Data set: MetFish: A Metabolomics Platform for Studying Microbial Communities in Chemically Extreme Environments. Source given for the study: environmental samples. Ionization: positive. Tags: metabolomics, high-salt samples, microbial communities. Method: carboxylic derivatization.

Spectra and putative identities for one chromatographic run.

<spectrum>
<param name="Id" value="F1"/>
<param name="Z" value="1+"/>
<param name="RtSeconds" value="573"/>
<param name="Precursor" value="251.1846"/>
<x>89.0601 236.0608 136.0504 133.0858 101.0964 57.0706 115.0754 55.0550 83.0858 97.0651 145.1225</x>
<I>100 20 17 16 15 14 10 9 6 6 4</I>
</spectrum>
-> Level 3: C12H26O5 | [M+H]+ | Tetraethyleneglycol monobutyl ether or isomer | CCCCOCCOCCOCCOCCO

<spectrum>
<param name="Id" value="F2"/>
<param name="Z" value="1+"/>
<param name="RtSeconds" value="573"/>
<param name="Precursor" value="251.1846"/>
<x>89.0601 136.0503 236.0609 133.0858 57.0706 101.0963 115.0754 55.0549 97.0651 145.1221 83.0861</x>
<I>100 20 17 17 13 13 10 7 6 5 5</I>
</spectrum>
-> [M+H]+ of C12H26O5. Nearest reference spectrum Tetraethyleneglycol monobutyl ether, CCCCOCCOCCOCCOCCO; the fit is partial, so an isomer is as likely.

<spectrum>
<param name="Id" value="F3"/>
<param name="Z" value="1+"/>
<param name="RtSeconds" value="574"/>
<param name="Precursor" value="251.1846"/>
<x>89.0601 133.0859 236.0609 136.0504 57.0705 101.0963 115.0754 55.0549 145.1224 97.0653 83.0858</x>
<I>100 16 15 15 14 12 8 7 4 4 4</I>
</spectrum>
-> Tentative: Tetraethyleneglycol monobutyl ether (C12H26O5, [M+H]+), CCCCOCCOCCOCCOCCO, or a close isomer.

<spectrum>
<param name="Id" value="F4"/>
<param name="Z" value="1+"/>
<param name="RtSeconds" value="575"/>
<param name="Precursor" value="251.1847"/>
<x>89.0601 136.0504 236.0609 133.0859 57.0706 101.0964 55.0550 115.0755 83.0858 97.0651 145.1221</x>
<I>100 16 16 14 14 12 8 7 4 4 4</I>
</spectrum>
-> Level 2: Tetraethyleneglycol monobutyl ether | C12H26O5 | [M+H]+ | CCCCOCCOCCOCCOCCO

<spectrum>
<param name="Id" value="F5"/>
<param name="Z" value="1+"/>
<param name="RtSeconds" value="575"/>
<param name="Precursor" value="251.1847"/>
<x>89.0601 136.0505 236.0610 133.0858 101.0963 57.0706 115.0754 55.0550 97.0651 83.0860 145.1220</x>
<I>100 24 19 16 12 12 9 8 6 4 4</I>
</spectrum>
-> C12H26O5, [M+H]+: Tetraethyleneglycol monobutyl ether or an isomer (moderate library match). CCCCOCCOCCOCCOCCO

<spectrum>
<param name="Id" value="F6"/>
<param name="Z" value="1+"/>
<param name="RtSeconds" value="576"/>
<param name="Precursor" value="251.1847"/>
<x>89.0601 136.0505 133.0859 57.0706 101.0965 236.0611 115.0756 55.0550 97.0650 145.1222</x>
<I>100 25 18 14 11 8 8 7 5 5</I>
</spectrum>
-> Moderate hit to Tetraethyleneglycol monobutyl ether, CCCCOCCOCCOCCOCCO; C12H26O5 as [M+H]+. The formula is firmer than the structure.

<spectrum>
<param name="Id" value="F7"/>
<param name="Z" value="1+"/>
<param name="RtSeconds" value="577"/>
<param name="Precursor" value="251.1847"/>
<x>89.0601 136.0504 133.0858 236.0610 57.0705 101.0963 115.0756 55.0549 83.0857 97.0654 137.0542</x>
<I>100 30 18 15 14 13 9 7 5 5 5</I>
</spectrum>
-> C12H26O5, [M+H]+: Tetraethyleneglycol monobutyl ether or an isomer (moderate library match). CCCCOCCOCCOCCOCCO

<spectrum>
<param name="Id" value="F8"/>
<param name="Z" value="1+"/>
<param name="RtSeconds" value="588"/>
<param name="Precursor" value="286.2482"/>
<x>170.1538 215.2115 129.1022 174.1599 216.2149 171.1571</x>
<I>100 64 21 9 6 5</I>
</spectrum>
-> Ion formula C15H32N3O2+; adduct and structure open.
